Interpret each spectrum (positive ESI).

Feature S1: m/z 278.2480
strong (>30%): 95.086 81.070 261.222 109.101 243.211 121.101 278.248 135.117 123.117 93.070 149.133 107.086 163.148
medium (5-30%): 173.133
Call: Composition C18H32NO+; not identified further. (p = 0.96). Eluted at 623 s.
Peak assignments: 278.248 C18H32NO+ precursor; 261.222 C18H29O+; 243.211 C18H27+; 163.148 C12H19+; 149.133 C11H17+; 135.117 C10H15+; 123.117 C9H15+; 121.101 C9H13+; 109.101 C8H13+; 107.086 C8H11+; 95.086 C7H11+; 93.070 C7H9+; 81.070 C6H9+

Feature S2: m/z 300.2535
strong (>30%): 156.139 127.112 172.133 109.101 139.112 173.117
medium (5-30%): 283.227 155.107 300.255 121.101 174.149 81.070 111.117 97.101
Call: Composition C17H34NO3+; not identified further. (p = 0.99). Eluted at 606 s.
Peak assignments: 300.255 C17H34NO3+ precursor; 283.227 C17H31O3+; 174.149 C9H20NO2+; 173.117 C9H17O3+; 172.133 C9H18NO2+; 156.139 C9H18NO+; 155.107 C9H15O2+; 139.112 C9H15O+; 127.112 C8H15O+; 121.101 C9H13+; 111.117 C8H15+; 109.101 C8H13+; 97.101 C7H13+; 81.070 C6H9+

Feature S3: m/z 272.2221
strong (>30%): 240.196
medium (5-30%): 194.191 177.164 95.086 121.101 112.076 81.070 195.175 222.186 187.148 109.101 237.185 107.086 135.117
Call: Composition C15H30NO3+; not identified further. (p = 1.00). Eluted at 582 s.
Peak assignments: 240.196 C14H26NO2+; 237.185 C15H25O2+; 222.186 C14H24NO+; 195.175 C13H23O+; 194.191 C13H24N+; 187.148 C14H19+; 177.164 C13H21+; 135.117 C10H15+; 121.101 C9H13+; 112.076 C6H10NO+; 109.101 C8H13+; 107.086 C8H11+; 95.086 C7H11+; 81.070 C6H9+

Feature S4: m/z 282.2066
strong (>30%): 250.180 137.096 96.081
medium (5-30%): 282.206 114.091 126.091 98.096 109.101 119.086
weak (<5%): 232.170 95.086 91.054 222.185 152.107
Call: Composition C16H28NO3+; not identified further. (p = 0.99). Eluted at 578 s.
Peak assignments: 282.206 C16H28NO3+ precursor; 250.180 C15H24NO2+; 137.096 C9H13O+; 126.091 C7H12NO+; 119.086 C9H11+; 114.091 C6H12NO+; 109.101 C8H13+; 98.096 C6H12N+; 96.081 C6H10N+

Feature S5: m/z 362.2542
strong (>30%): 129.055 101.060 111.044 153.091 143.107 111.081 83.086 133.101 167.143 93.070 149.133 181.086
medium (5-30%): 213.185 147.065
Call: Ion C18H36NO6+, likely [M+NH4]+ of C18H32O6; structure open. (p = 0.96). Eluted at 608 s.
Peak assignments: 213.185 C13H25O2+; 181.086 C10H13O3+; 167.143 C11H19O+; 153.091 C9H13O2+; 149.133 C11H17+; 147.065 C6H11O4+; 143.107 C8H15O2+; 133.101 C10H13+; 129.055 C6H9O3+; 111.081 C7H11O+; 111.044 C6H7O2+; 101.060 C5H9O2+; 93.070 C7H9+; 83.086 C6H11+

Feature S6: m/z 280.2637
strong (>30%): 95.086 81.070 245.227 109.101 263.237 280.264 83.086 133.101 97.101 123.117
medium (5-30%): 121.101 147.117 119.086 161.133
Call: Composition C18H34NO+; not identified further. Likely class: Fatty Acyls. (p = 0.99). Eluted at 640 s.
Peak assignments: 280.264 C18H34NO+ precursor; 263.237 C18H31O+; 245.227 C18H29+; 147.117 C11H15+; 133.101 C10H13+; 123.117 C9H15+; 121.101 C9H13+; 119.086 C9H11+; 109.101 C8H13+; 97.101 C7H13+; 95.086 C7H11+; 83.086 C6H11+; 81.070 C6H9+

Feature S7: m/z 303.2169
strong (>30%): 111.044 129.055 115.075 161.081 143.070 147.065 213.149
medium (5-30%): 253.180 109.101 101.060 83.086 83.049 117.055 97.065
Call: Ion C16H31O5+, likely [M+H]+ of C16H30O5; structure open. (p = 0.99). Eluted at 575 s.
Peak assignments: 253.180 C15H25O3+; 213.149 C12H21O3+; 161.081 C7H13O4+; 147.065 C6H11O4+; 143.070 C7H11O3+; 129.055 C6H9O3+; 117.055 C5H9O3+; 115.075 C6H11O2+; 111.044 C6H7O2+; 109.101 C8H13+; 101.060 C5H9O2+; 97.065 C6H9O+; 83.086 C6H11+; 83.049 C5H7O+

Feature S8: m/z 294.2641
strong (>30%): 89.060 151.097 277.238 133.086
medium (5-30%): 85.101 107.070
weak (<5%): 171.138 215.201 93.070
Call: Ion C15H36NO4+, likely [M+NH4]+ of C15H32O4; structure open. (p = 0.99). Eluted at 606 s.
Peak assignments: 277.238 C15H33O4+; 151.097 C6H15O4+; 107.070 C4H11O3+; 85.101 C6H13+
Structure candidates for C15H32O4 [M+NH4]+, most likely first: 2-[2-(2-nonoxyethoxy)ethoxy]ethanol, CCCCCCCCCOCCOCCOCCO, p=0.45; 2-[2-[2-(7-methyloctoxy)ethoxy]ethoxy]ethanol, CC(C)CCCCCCOCCOCCOCCO, p=0.04; none of these, p=0.51

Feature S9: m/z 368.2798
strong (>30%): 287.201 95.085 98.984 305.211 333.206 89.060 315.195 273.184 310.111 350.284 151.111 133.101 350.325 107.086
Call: Composition C21H38NO4+; not identified further. (p = 0.99). Eluted at 571 s.
Peak assignments: 305.211 C19H29O3+; 287.201 C19H27O2+; 273.184 C18H25O2+; 151.111 C10H15O+; 133.101 C10H13+; 107.086 C8H11+; 95.085 C7H11+

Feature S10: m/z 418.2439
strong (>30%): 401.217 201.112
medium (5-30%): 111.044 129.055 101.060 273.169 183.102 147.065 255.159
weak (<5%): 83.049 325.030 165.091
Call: Composition C20H36NO8+; not identified further. (p = 1.00). Eluted at 589 s.
Peak assignments: 401.217 C20H33O8+; 273.169 C14H25O5+; 255.159 C14H23O4+; 201.112 C10H17O4+; 183.102 C10H15O3+; 147.065 C6H11O4+; 129.055 C6H9O3+; 111.044 C6H7O2+; 101.060 C5H9O2+; 83.049 C5H7O+

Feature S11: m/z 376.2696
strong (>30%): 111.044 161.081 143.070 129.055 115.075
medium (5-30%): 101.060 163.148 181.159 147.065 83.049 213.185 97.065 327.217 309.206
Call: Composition C19H38NO6+; not identified further. (p = 1.00). Eluted at 616 s.
Peak assignments: 327.217 C18H31O5+; 309.206 C18H29O4+; 213.185 C13H25O2+; 181.159 C12H21O+; 163.148 C12H19+; 161.081 C7H13O4+; 147.065 C6H11O4+; 143.070 C7H11O3+; 129.055 C6H9O3+; 115.075 C6H11O2+; 111.044 C6H7O2+; 101.060 C5H9O2+; 97.065 C6H9O+; 83.049 C5H7O+

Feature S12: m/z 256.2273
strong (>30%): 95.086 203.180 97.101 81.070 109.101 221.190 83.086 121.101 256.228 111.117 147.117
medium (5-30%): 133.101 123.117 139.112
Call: Composition C15H30NO2+; not identified further. (p = 0.99). Eluted at 612 s.
Peak assignments: 256.228 C15H30NO2+ precursor; 221.190 C15H25O+; 203.180 C15H23+; 139.112 C9H15O+; 133.101 C10H13+; 123.117 C9H15+; 121.101 C9H13+; 111.117 C8H15+; 109.101 C8H13+; 97.101 C7H13+; 95.086 C7H11+; 83.086 C6H11+; 81.070 C6H9+

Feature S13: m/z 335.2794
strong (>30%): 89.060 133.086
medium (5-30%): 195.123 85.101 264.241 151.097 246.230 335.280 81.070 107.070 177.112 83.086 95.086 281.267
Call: Ion C18H39O5+, likely [M+H]+ of C18H38O5; structure open. (p = 0.99). Eluted at 627 s.
Peak assignments: 335.280 C18H39O5+ precursor; 195.123 C8H19O5+; 151.097 C6H15O4+; 107.070 C4H11O3+; 95.086 C7H11+; 85.101 C6H13+; 83.086 C6H11+; 81.070 C6H9+
Structure candidates for C18H38O5 [M+H]+, most likely first: 2-[2-[2-(2-decoxyethoxy)ethoxy]ethoxy]ethanol, CCCCCCCCCCOCCOCCOCCOCCO, p=0.30; 2-[2-[2-[2-(3-methylnonoxy)ethoxy]ethoxy]ethoxy]ethanol, CCCCCCC(C)CCOCCOCCOCCOCCO, p=0.07; 2-[2-[2-[2-(8-methylnonoxy)ethoxy]ethoxy]ethoxy]ethanol, CC(C)CCCCCCCOCCOCCOCCOCCO, p=0.06; 2-[2-[2-[2-(7-methylnonoxy)ethoxy]ethoxy]ethoxy]ethanol, CCC(C)CCCCCCOCCOCCOCCOCCO, p=0.03; none of these, p=0.54

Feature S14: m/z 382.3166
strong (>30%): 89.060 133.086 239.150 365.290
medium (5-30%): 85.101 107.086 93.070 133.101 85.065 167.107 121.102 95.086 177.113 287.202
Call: Ion C19H44NO6+, likely [M+NH4]+ of C19H40O6; structure open. (p = 0.95). Eluted at 607 s.
Peak assignments: 365.290 C19H41O6+; 239.150 C10H23O6+; 177.113 C8H17O4+; 167.107 C10H15O2+; 133.101 C10H13+; 133.086 C6H13O3+; 121.102 C9H13+; 107.086 C8H11+; 95.086 C7H11+; 93.070 C7H9+; 89.060 C4H9O2+; 85.101 C6H13+; 85.065 C5H9O+
Structure candidates for C19H40O6 [M+NH4]+, most likely first: 3,6,9,12,15-Pentaoxatetracosan-1-ol, CCCCCCCCCOCCOCCOCCOCCOCCO, p=0.18; none of these, p=0.82

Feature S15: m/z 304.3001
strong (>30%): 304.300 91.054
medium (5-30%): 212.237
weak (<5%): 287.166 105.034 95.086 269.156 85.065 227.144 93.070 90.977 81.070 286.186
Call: [M]+ of C21H38N: Benzododecinium, CCCCCCCCCCCC[N+](C)(C)Cc1ccccc1, or an isomer much like it. (p = 0.96). Eluted at 595 s.
Peak assignments: 304.300 C21H38N+ precursor; 212.237 C14H30N+; 91.054 C7H7+
Structure candidates for C21H38N [M]+, most likely first: Benzododecinium, CCCCCCCCCCCC[N+](C)(C)Cc1ccccc1, p=0.96; none of these, p=0.04

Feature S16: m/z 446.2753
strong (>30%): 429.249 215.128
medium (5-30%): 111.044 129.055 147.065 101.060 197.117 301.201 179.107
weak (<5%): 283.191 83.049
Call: Composition C22H40NO8+; not identified further. (p = 1.00). Eluted at 620 s.
Peak assignments: 429.249 C22H37O8+; 301.201 C16H29O5+; 283.191 C16H27O4+; 215.128 C11H19O4+; 197.117 C11H17O3+; 179.107 C11H15O2+; 147.065 C6H11O4+; 129.055 C6H9O3+; 111.044 C6H7O2+; 101.060 C5H9O2+; 83.049 C5H7O+

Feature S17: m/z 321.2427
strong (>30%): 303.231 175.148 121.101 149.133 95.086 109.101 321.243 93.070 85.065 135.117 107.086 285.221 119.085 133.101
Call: Ion C20H33O3+, likely [M+H]+ of C20H32O3; structure open. (p = 0.83). Eluted at 621 s.
Peak assignments: 321.243 C20H33O3+ precursor; 303.231 C20H31O2+; 285.221 C20H29O+; 175.148 C13H19+; 149.133 C11H17+; 135.117 C10H15+; 133.101 C10H13+; 121.101 C9H13+; 119.085 C9H11+; 109.101 C8H13+; 107.086 C8H11+; 95.086 C7H11+; 93.070 C7H9+; 85.065 C5H9O+

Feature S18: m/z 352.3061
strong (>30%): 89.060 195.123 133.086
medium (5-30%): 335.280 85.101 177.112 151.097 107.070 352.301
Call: Ion C18H42NO5+, likely [M+NH4]+ of C18H38O5; structure open. (p = 0.99). Eluted at 626 s.
Peak assignments: 335.280 C18H39O5+; 195.123 C8H19O5+; 151.097 C6H15O4+; 107.070 C4H11O3+; 85.101 C6H13+
Structure candidates for C18H38O5 [M+NH4]+, most likely first: 2-[2-[2-(2-decoxyethoxy)ethoxy]ethoxy]ethanol, CCCCCCCCCCOCCOCCOCCOCCO, p=0.37; 2-[2-[2-[2-(8-methylnonoxy)ethoxy]ethoxy]ethoxy]ethanol, CC(C)CCCCCCCOCCOCCOCCOCCO, p=0.05; none of these, p=0.58

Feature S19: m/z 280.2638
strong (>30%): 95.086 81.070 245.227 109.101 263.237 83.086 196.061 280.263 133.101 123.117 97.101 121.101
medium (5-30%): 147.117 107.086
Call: Composition C18H34NO+; not identified further. (p = 0.99). Eluted at 611 s.
Peak assignments: 280.263 C18H34NO+ precursor; 263.237 C18H31O+; 245.227 C18H29+; 147.117 C11H15+; 133.101 C10H13+; 123.117 C9H15+; 121.101 C9H13+; 109.101 C8H13+; 107.086 C8H11+; 97.101 C7H13+; 95.086 C7H11+; 83.086 C6H11+; 81.070 C6H9+

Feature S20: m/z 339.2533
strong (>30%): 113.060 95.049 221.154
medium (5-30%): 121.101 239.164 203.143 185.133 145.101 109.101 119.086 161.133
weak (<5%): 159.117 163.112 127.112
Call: Ion C20H35O4+, likely [M+H]+ of C20H34O4; structure open. (p = 0.88). Eluted at 614 s.
Peak assignments: 239.164 C14H23O3+; 221.154 C14H21O2+; 185.133 C14H17+; 163.112 C11H15O+; 161.133 C12H17+; 159.117 C12H15+; 145.101 C11H13+; 121.101 C9H13+; 119.086 C9H11+; 113.060 C6H9O2+; 109.101 C8H13+; 95.049 C6H7O+

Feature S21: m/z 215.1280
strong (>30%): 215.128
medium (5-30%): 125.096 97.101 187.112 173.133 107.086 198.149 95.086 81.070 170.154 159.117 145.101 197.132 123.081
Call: Composition C11H19O4+; not identified further. (p = 1.00). Eluted at 573 s.
Peak assignments: 215.128 C11H19O4+ precursor; 125.096 C8H13O+; 123.081 C8H11O+; 107.086 C8H11+; 97.101 C7H13+; 95.086 C7H11+; 81.070 C6H9+
Structure candidates, most likely first: Ethylene azelate, O=C1CCCCCCCC(=O)OCCO1 as [M+H]+, p=0.16; 9-(2-hydroxyethoxy)-9-oxononanoic acid, O=C(O)CCCCCCCC(=O)OCCO as [M+H-H2O]+ (in silico), p=0.08; none of these, p=0.76

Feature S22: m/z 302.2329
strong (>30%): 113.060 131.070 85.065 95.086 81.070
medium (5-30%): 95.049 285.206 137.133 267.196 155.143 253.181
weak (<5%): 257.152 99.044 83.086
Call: Composition C16H32NO4+; not identified further. (p = 1.00). Eluted at 595 s.
Peak assignments: 285.206 C16H29O4+; 267.196 C16H27O3+; 253.181 C15H25O3+; 155.143 C10H19O+; 137.133 C10H17+; 131.070 C6H11O3+; 113.060 C6H9O2+; 99.044 C5H7O2+; 95.086 C7H11+; 95.049 C6H7O+; 85.065 C5H9O+; 81.070 C6H9+

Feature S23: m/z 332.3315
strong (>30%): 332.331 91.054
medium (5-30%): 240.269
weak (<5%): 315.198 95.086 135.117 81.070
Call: Composition C23H42N+; not identified further. Likely class: Benzene and substituted derivatives. (p = 1.00). Eluted at 609 s.
Peak assignments: 332.331 C23H42N+ precursor; 240.269 C16H34N+; 91.054 C7H7+

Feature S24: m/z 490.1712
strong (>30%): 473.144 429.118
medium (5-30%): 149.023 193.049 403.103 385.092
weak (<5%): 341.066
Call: Ion C24H28NO10+, likely [M+NH4]+ of C24H24O10; structure open. (p = 0.98). Eluted at 575 s.
Peak assignments: 473.144 C24H25O10+; 429.118 C22H21O9+; 403.103 C20H19O9+; 385.092 C20H17O8+; 193.049 C10H9O4+; 149.023 C8H5O3+
Structure candidates for C24H24O10 [M+NH4]+, most likely first: O=C1OCCOCCOC(=O)c2ccc(cc2)C(=O)OCCOCCOC(=O)c2ccc1cc2, p=0.22; O=C1OCCOCCOC(=O)c2cccc(c2)C(=O)OCCOCCOC(=O)c2cccc1c2, p=0.13; O=C1OCCOCCOC(=O)c2ccccc2C(=O)OCCOCCOC(=O)c2ccccc21, p=0.05; none of these, p=0.60

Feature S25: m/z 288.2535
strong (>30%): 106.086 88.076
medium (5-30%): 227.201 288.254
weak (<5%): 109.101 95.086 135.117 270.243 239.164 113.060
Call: C16H33NO3, seen as [M+H]+. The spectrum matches Lauryl diethanolamide, CCCCCCCCCCCC(=O)N(CCO)CCO (MSI level 2). Chain, branch and double-bond positions are not determined. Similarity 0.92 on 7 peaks. Eluted at 587 s.
Peak assignments: 288.254 C16H34NO3+ precursor; 270.243 C16H32NO2+; 227.201 C14H27O2+; 109.101 C8H13+; 106.086 C4H12NO2+; 95.086 C7H11+; 88.076 C4H10NO+

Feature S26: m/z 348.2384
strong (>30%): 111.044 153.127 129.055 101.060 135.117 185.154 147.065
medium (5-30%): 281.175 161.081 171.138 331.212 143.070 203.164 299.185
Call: Ion C17H34NO6+, likely [M+NH4]+ of C17H30O6; structure open. (p = 1.00). Eluted at 592 s.
Peak assignments: 331.212 C17H31O6+; 299.185 C16H27O5+; 281.175 C16H25O4+; 203.164 C11H23O3+; 185.154 C11H21O2+; 171.138 C10H19O2+; 161.081 C7H13O4+; 153.127 C10H17O+; 147.065 C6H11O4+; 143.070 C7H11O3+; 135.117 C10H15+; 129.055 C6H9O3+; 111.044 C6H7O2+; 101.060 C5H9O2+

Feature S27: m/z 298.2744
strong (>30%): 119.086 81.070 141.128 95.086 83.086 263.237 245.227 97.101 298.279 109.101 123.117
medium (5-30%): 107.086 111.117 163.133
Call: Composition C18H36NO2+; not identified further. (p = 1.00). Eluted at 633 s.
Peak assignments: 263.237 C18H31O+; 245.227 C18H29+; 141.128 C9H17O+; 123.117 C9H15+; 119.086 C9H11+; 111.117 C8H15+; 109.101 C8H13+; 107.086 C8H11+; 97.101 C7H13+; 95.086 C7H11+; 83.086 C6H11+; 81.070 C6H9+

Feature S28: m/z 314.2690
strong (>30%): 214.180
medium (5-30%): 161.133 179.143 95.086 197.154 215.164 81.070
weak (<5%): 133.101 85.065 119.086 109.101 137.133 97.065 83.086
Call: Composition C18H36NO3+; not identified further. (p = 0.91). Eluted at 601 s.
Peak assignments: 215.164 C12H23O3+; 214.180 C12H24NO2+; 197.154 C12H21O2+; 161.133 C12H17+; 133.101 C10H13+; 119.086 C9H11+; 95.086 C7H11+; 85.065 C5H9O+; 81.070 C6H9+

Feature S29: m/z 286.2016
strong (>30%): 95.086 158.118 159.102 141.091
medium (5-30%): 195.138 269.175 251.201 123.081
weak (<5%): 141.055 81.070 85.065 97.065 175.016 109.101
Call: Composition C15H28NO4+; not identified further. (p = 1.00). Eluted at 595 s.
Peak assignments: 269.175 C15H25O4+; 195.138 C12H19O2+; 159.102 C8H15O3+; 158.118 C8H16NO2+; 141.091 C8H13O2+; 141.055 C7H9O3+; 123.081 C8H11O+; 95.086 C7H11+; 81.070 C6H9+

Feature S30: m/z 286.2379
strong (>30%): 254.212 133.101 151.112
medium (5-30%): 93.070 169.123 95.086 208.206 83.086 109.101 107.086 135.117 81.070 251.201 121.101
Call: Composition C16H32NO3+; not identified further. (p = 1.00). Eluted at 603 s.
Peak assignments: 254.212 C15H28NO2+; 251.201 C16H27O2+; 208.206 C14H26N+; 169.123 C10H17O2+; 151.112 C10H15O+; 135.117 C10H15+; 133.101 C10H13+; 121.101 C9H13+; 109.101 C8H13+; 107.086 C8H11+; 95.086 C7H11+; 93.070 C7H9+; 83.086 C6H11+; 81.070 C6H9+

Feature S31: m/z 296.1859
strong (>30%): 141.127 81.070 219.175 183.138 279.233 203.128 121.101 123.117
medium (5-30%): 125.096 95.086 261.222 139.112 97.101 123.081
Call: Composition C16H26NO4+; not identified further. (p = 0.98). Eluted at 620 s.
Peak assignments: 219.175 C15H23O+; 203.128 C10H19O4+; 183.138 C11H19O2+; 141.127 C9H17O+; 139.112 C9H15O+; 125.096 C8H13O+; 123.117 C9H15+; 123.081 C8H11O+; 121.101 C9H13+; 97.101 C7H13+; 95.086 C7H11+; 81.070 C6H9+
Structure candidates for C16H22O4 [M+NH4]+, most likely first: 10-oxo-10-phenoxydecanoic acid, O=C(O)CCCCCCCCC(=O)Oc1ccccc1, p=0.27; bis(prop-1-ynyl) decanedioate, CC#COC(=O)CCCCCCCCC(=O)OC#CC, p=0.06; none of these, p=0.67

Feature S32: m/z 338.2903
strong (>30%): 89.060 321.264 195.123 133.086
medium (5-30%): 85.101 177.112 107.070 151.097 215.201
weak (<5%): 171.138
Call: Ion C17H40NO5+, likely [M+NH4]+ of C17H36O5; structure open. (p = 1.00). Eluted at 607 s.
Peak assignments: 321.264 C17H37O5+; 195.123 C8H19O5+; 151.097 C6H15O4+; 107.070 C4H11O3+; 85.101 C6H13+
Structure candidates for C17H36O5 [M+NH4]+, most likely first: 2-[2-[2-(2-nonoxyethoxy)ethoxy]ethoxy]ethanol, CCCCCCCCCOCCOCCOCCOCCO, p=0.34; 2-[2-[2-[2-(7-methyloctoxy)ethoxy]ethoxy]ethoxy]ethanol, CC(C)CCCCCCOCCOCCOCCOCCO, p=0.06; none of these, p=0.60

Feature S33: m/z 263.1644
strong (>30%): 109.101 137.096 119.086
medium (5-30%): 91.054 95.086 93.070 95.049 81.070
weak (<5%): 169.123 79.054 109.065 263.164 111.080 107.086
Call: Composition C16H23O3+; not identified further. (p = 1.00). Eluted at 628 s.
Peak assignments: 263.164 C16H23O3+ precursor; 137.096 C9H13O+; 119.086 C9H11+; 109.101 C8H13+; 95.086 C7H11+; 95.049 C6H7O+; 93.070 C7H9+; 91.054 C7H7+; 81.070 C6H9+

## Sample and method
Source given for the study: environmental samples
Acquired on: Q Exactive
Study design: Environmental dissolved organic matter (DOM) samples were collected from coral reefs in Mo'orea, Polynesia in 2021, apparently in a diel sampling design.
Material: reef water dissolved organic matter
Setting: coral reef
Project: Moorea2021 Diel PearlJam Recharge
Keywords: Coral reefs, DOM
Accession: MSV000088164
